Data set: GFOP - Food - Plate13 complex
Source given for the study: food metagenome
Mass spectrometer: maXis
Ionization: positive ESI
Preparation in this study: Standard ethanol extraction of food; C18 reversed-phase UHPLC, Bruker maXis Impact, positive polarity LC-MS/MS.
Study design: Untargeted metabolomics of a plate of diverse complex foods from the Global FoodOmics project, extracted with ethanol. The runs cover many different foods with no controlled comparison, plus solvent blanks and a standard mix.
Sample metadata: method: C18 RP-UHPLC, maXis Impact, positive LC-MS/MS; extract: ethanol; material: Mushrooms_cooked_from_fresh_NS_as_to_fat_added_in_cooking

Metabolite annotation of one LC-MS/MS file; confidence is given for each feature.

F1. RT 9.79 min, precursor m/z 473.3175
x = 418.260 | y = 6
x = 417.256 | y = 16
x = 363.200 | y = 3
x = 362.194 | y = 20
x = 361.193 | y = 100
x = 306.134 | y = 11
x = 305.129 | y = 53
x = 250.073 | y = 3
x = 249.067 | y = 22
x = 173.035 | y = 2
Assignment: Likely formula C29H45O3P ([M+H]+, ion C29H46O3P+). Likely class: Benzene and substituted derivatives. Estimated probability 0.94.
Candidates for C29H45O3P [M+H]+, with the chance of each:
  25% CC(C)(C)c1ccc(OP(C)(=O)Oc2ccc(C(C)(C)C)cc2C(C)(C)C)c(C(C)(C)C)c1
  14% bis(2,4-ditert-butylphenyl) methyl phosphite, COP(Oc1ccc(C(C)(C)C)cc1C(C)(C)C)Oc1ccc(C(C)(C)C)cc1C(C)(C)C
  11% Cc1cc(C(C)(C)C)c(OP(O)Oc2ccc(C(C)(C)C)cc2C(C)(C)C)c(C(C)(C)C)c1
  50% not listed
Fragment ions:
  249.067: C13H14O3P+
  305.129: C17H22O3P+
  361.193: C21H30O3P+
  417.256: C25H38O3P+

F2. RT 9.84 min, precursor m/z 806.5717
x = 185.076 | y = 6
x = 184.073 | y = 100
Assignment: Likely formula C46H80NO8P ([M+H]+, ion C46H81NO8P+). Likely class: Glycerophospholipids. Estimated probability 0.96.
Fragment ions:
  184.073: C5H15NO4P+

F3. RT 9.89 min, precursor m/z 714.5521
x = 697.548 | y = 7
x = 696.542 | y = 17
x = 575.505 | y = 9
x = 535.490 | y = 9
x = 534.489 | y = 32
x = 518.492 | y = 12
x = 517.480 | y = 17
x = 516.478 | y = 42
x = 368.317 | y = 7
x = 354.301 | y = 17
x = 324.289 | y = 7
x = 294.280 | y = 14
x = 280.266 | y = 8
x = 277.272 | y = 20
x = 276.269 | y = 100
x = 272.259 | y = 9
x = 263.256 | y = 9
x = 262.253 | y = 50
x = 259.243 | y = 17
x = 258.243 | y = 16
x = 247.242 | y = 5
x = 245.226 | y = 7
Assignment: Likely formula C40H75NO9 ([M+H]+, ion C40H76NO9+). Likely class: Sphingolipids. Estimated probability 0.98.
Fragment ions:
  245.226: C18H29+
  247.242: C18H31+
  258.243: C15H32NO2+
  259.243: C19H31+
  262.253: C18H32N+
  272.259: C16H34NO2+
  276.269: C19H34N+
  294.280: C19H36NO+
  324.289: C20H38NO2+
  354.301: C21H40NO3+
  368.317: C22H42NO3+
  516.478: C34H62NO2+
  518.492: C34H64NO2+
  534.489: C34H64NO3+
  575.505: C37H67O4+
  696.542: C40H74NO8+

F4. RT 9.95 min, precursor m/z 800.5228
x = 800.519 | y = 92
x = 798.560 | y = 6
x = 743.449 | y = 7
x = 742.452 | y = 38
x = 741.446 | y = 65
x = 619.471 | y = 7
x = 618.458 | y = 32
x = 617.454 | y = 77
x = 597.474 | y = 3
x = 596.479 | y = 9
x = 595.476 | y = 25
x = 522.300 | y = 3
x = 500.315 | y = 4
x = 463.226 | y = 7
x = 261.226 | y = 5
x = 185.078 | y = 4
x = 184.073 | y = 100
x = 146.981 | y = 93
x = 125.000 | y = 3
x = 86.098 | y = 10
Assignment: Composition C44H76NNaO8P+; not identified further. Likely class: Glycerophospholipids. Estimated probability 0.98.
Fragment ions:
  146.981: C2H5NaO4P+
  463.226: C25H36O6P+
  500.315: C26H47NO6P+
  741.446: C41H67NaO8P+
  742.452: C41H68NaO8P+•
  800.519: precursor

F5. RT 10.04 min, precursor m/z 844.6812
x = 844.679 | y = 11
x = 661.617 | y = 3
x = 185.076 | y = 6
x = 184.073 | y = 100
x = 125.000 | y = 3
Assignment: Level 3: PC 40:1 | C48H94NO8P | [M+H]+.
Fragment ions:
  184.073: C5H15NO4P+
  844.679: precursor

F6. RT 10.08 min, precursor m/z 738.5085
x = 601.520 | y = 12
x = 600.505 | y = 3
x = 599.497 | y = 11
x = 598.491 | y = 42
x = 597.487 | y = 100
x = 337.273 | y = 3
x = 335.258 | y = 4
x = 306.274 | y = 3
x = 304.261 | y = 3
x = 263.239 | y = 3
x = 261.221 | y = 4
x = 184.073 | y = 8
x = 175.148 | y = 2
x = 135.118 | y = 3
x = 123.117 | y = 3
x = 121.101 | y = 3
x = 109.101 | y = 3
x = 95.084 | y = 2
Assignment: Composition C41H73NO8P+; not identified further. Likely class: Glycerophospholipids. Estimated probability 1.00.
Fragment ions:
  184.073: C5H15NO4P+
  335.258: C21H35O3+
  597.487: C39H65O4+
  601.520: C39H69O4+

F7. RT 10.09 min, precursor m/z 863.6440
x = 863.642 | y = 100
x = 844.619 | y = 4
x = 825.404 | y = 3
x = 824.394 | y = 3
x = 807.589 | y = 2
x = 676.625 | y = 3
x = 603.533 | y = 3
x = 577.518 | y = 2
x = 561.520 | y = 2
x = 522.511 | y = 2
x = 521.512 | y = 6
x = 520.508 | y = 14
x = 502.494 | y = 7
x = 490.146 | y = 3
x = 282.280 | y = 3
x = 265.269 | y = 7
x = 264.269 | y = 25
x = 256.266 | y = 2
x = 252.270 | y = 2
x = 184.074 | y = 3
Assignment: Not annotated.

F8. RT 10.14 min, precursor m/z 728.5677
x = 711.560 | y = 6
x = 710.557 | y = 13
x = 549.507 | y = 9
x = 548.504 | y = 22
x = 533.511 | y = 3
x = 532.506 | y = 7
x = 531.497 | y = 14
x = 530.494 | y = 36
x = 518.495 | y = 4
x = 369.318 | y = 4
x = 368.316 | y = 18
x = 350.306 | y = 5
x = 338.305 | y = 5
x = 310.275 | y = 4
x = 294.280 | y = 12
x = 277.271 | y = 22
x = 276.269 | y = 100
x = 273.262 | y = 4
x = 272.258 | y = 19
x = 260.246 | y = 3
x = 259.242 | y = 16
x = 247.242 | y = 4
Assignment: [M+H]+ of HexCer 35:2;O3, C41H77NO9. Estimated probability 0.96.
Fragment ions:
  259.242: C19H31+
  272.258: C16H34NO2+
  276.269: C19H34N+
  294.280: C19H36NO+
  338.305: C21H40NO2+
  350.306: C22H40NO2+
  368.316: C22H42NO3+
  530.494: C35H64NO2+
  548.504: C35H66NO3+
  710.557: C41H76NO8+

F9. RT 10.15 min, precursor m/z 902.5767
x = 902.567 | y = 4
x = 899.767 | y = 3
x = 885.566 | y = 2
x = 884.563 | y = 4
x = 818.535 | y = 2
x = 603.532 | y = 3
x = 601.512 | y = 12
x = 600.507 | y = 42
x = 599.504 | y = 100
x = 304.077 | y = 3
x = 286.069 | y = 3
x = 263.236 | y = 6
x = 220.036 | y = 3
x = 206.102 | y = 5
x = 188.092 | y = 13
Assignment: Likely formula C47H84NO13P ([M+H]+, ion C47H85NO13P+). Likely class: Glycerophospholipids. Estimated probability 0.97.
Candidates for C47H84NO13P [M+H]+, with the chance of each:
  22% CCCCCC=CCC=CCCCCCCCC(=O)OCC(COP(=O)(O)OCCNCC1(O)OCC(O)C(O)C1O)OC(=O)CCCCCCCC=CCC=CCCCCC (in silico)
  78% not listed
Fragment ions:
  188.092: C8H14NO4+
  206.102: C8H16NO5+
  263.236: C18H31O+
  599.504: C39H67O4+
  884.563: C47H83NO12P+
  902.567: precursor

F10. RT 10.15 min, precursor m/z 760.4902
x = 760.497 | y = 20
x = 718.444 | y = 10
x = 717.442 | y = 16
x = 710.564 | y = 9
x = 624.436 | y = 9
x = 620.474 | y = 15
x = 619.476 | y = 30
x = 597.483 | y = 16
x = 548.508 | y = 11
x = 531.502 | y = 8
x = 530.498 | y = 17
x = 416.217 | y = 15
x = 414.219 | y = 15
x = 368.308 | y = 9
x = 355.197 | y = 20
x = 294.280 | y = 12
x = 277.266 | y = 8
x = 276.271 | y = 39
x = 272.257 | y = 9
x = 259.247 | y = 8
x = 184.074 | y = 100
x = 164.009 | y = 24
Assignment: Composition C41H72NNaO8P+; not identified further. Likely class: Glycerophospholipids. Another ion of the same compound would help confirm this. Estimated probability 0.92.
Fragment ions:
  164.009: C2H8NNaO4P+
  294.280: C19H36NO+
  416.217: C18H36NNaO6P+
  718.444: C38H66NNaO8P+
  760.497: precursor

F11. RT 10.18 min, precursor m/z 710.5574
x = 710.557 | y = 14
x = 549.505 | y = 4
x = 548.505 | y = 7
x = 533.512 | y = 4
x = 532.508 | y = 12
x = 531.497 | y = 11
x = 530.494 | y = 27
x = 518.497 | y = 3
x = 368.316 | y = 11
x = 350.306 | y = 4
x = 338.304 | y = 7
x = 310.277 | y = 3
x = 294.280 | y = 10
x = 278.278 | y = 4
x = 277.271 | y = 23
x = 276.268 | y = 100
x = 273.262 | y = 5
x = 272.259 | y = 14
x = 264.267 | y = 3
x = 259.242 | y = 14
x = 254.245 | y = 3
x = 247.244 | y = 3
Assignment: Composition C41H76NO8+; not identified further. Likely class: Sphingolipids. Estimated probability 0.99.
Fragment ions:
  259.242: C19H31+
  272.259: C16H34NO2+
  276.268: C19H34N+
  294.280: C19H36NO+
  338.304: C21H40NO2+
  368.316: C22H42NO3+
  530.494: C35H64NO2+
  532.508: C35H66NO2+
  548.505: C35H66NO3+
  710.557: precursor

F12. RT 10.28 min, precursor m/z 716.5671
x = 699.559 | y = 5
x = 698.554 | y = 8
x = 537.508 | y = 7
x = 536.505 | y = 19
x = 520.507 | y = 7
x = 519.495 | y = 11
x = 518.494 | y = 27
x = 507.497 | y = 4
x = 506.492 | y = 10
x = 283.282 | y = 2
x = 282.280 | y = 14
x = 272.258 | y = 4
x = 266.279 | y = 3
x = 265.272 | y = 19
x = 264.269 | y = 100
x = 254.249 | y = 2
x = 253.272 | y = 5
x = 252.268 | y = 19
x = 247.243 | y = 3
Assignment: Likely formula C40H77NO9 ([M+H]+, ion C40H78NO9+). Likely class: Sphingolipids. Estimated probability 1.00.
Fragment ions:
  252.268: C17H34N+
  264.269: C18H34N+
  282.280: C18H36NO+
  506.492: C33H64NO2+
  518.494: C34H64NO2+
  520.507: C34H66NO2+
  536.505: C34H66NO3+
  698.554: C40H76NO8+

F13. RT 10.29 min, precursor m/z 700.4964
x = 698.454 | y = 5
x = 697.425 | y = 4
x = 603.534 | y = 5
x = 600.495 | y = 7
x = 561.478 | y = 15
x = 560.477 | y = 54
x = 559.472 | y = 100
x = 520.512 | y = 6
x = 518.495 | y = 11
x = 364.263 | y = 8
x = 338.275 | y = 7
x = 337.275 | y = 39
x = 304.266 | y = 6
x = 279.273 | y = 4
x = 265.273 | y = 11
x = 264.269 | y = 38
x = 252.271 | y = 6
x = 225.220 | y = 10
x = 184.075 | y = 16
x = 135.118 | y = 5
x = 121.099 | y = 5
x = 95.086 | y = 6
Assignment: Composition C38H71NO8P+; not identified further. Likely class: Glycerophospholipids. Estimated probability 1.00.
Fragment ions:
  95.086: C7H11+
  225.220: C15H29O+
  264.269: C18H34N+
  337.275: C21H37O3+
  364.263: C25H34NO+
  518.495: C34H64NO2+
  559.472: C36H63O4+

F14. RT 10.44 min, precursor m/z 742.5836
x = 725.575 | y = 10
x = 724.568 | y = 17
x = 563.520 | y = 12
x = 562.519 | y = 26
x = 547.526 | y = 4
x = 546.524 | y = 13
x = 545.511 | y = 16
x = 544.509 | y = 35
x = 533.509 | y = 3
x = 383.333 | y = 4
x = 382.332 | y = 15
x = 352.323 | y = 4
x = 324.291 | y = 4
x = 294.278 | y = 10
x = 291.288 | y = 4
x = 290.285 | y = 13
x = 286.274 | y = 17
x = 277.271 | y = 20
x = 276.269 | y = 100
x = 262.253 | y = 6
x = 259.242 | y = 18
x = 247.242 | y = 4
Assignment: [M+H]+ of HexCer 36:2;O3, C42H79NO9. Estimated probability 0.95.
Fragment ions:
  247.242: C18H31+
  259.242: C19H31+
  262.253: C18H32N+
  276.269: C19H34N+
  286.274: C17H36NO2+
  290.285: C20H36N+
  294.278: C19H36NO+
  382.332: C23H44NO3+
  544.509: C36H66NO2+
  546.524: C36H68NO2+
  562.519: C36H68NO3+
  724.568: C42H78NO8+

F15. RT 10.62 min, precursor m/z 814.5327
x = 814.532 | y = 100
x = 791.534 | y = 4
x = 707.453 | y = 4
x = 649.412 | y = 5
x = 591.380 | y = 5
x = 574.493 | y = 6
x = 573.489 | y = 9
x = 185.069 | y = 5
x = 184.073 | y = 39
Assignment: Unassigned.

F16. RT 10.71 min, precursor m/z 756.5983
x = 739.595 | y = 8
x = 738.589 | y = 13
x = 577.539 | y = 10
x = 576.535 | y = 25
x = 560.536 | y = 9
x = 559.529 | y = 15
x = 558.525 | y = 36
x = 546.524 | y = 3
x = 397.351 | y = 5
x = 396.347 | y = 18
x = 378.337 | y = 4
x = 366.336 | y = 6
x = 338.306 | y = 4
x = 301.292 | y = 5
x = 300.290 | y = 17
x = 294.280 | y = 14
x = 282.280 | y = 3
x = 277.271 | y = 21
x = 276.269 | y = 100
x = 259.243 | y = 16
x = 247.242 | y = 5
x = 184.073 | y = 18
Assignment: Likely formula C43H81NO9 ([M+H]+, ion C43H82NO9+). Likely class: Sphingolipids. Estimated probability 0.99.
Fragment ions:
  184.073: C9H12O4+•
  247.242: C18H31+
  276.269: C19H34N+
  294.280: C19H36NO+
  300.290: C18H38NO2+
  338.306: C21H40NO2+
  366.336: C23H44NO2+
  378.337: C24H44NO2+
  396.347: C24H46NO3+
  558.525: C37H68NO2+
  576.535: C37H70NO3+
  738.589: C43H80NO8+

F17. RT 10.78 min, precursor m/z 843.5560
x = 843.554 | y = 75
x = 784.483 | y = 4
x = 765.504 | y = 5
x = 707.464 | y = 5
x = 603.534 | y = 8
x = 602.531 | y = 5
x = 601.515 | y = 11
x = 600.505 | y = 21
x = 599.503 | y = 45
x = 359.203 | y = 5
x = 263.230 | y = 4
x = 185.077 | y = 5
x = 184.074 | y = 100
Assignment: Unknown.

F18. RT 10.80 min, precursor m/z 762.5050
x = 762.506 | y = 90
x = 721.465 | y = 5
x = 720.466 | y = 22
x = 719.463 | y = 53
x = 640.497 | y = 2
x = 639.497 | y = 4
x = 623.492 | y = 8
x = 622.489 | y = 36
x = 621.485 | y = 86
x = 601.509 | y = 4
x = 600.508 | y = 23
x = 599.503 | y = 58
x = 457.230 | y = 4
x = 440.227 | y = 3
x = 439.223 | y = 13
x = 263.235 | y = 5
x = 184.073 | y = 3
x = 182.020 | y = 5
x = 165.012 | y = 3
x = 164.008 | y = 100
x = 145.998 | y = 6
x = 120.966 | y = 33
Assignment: Likely formula C41H74NO8P ([M+Na]+, ion C41H74NNaO8P+). Likely class: Glycerophospholipids. Estimated probability 0.95.
Fragment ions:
  145.998: C2H6NNaO3P+
  164.008: C2H8NNaO4P+
  182.020: C2H10NNaO5P+
  263.235: C16H32NaO+
  719.463: C39H69NaO8P+
  762.506: precursor

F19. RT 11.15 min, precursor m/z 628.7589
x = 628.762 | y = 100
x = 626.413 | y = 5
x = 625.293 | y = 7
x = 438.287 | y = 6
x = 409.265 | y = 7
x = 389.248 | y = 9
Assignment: Unknown.

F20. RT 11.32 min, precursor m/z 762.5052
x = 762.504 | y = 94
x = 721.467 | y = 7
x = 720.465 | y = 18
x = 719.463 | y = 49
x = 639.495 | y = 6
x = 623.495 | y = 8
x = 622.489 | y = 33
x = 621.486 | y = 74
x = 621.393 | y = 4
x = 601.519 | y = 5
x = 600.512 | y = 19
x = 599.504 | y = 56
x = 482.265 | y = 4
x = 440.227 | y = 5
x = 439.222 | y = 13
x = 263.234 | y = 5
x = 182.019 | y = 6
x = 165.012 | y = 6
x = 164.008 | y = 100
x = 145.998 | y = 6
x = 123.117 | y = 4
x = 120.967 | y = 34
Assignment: Likely formula C41H74NO8P ([M+Na]+, ion C41H74NNaO8P+). Likely class: Glycerophospholipids. Estimated probability 0.95.
Fragment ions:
  145.998: C2H6NNaO3P+
  164.008: C2H8NNaO4P+
  182.019: C2H10NNaO5P+
  263.234: C16H32NaO+
  439.222: C21H37NaO6P+
  599.504: C39H67O4+
  601.519: C39H69O4+
  719.463: C39H69NaO8P+
  762.504: precursor

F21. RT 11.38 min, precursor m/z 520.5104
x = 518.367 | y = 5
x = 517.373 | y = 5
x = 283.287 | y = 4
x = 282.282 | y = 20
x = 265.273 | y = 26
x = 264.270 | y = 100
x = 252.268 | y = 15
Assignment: Level 3: Cer 18:1;O2/16:0 | C34H67NO3 | [M+H-H2O]+. Double-bond positions are not determined.
Fragment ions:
  252.268: C17H34N+
  264.270: C18H34N+

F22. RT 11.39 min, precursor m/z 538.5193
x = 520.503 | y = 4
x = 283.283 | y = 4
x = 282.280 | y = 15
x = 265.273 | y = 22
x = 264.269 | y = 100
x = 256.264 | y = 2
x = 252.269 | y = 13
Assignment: Cer 18:1;O2/16:0, C34H67NO3, [M+H]+; ceramide by its class-specific fragments.
Fragment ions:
  252.269: C17H34N+
  264.269: C18H34N+
  282.280: C18H36NO+

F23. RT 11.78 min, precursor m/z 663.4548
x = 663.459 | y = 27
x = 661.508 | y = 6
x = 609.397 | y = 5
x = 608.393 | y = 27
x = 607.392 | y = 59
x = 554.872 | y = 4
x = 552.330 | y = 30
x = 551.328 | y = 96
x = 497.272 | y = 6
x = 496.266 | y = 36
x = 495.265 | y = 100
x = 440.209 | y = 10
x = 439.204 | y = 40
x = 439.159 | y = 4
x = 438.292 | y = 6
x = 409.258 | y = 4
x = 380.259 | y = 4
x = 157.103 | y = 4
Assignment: Putatively Tris(2,4-di-tert-butylphenyl)phosphate (C42H63O4P, [M+H]+): CC(C)(C)c1ccc(OP(=O)(Oc2ccc(C(C)(C)C)cc2C(C)(C)C)Oc2ccc(C(C)(C)C)cc2C(C)(C)C)c(C(C)(C)C)c1. (Organic acids and derivatives > Organic phosphoric acids and derivatives).
Fragment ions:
  439.204: C26H32O4P+
  495.265: C30H40O4P+
  551.328: C34H48O4P+
  607.392: C38H56O4P+
  663.459: precursor

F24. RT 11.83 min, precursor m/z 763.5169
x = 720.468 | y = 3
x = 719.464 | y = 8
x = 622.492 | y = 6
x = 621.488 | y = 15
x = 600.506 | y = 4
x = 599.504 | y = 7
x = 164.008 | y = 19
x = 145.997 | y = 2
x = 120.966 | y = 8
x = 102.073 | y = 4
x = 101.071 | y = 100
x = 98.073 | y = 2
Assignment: No confident match or formula.

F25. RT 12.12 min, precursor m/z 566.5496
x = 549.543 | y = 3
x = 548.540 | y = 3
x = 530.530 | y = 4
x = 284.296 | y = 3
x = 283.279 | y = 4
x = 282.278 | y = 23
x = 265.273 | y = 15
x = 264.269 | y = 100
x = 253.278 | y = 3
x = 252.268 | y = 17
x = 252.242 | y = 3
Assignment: Fragments are those of a ceramide. Mass fits Cer 18:1;O2/18:0, C36H71NO3, as [M+H]+.
Fragment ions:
  252.268: C17H34N+
  264.269: C18H34N+
  282.278: C18H36NO+

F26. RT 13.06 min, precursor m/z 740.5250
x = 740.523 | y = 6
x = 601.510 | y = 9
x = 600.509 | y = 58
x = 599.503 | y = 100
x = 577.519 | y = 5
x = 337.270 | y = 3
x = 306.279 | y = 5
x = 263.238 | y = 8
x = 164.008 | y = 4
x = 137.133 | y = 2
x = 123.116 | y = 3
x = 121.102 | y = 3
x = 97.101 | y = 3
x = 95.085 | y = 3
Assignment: phosphatidylethanolamine; PE 36:4; C41H74NO8P; [M+H]+.
Fragment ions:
  263.238: C18H31O+
  306.279: C20H36NO+
  577.519: C37H69O4+
  599.503: C39H67O4+
  600.509: C35H71NO4P+
  740.523: precursor

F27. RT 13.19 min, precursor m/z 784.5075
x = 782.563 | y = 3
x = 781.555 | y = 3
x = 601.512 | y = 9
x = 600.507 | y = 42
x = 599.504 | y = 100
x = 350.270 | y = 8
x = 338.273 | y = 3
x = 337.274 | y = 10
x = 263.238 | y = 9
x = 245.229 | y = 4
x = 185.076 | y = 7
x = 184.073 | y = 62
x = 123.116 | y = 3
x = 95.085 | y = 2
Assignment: Likely formula C42H74NO10P ([M+H]+, ion C42H75NO10P+). Likely class: Glycerophospholipids. Estimated probability 0.96.
Fragment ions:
  184.073: C5H15NO4P+
  337.274: C21H37O3+
  350.270: C21H36NO3+
  599.504: C39H67O4+
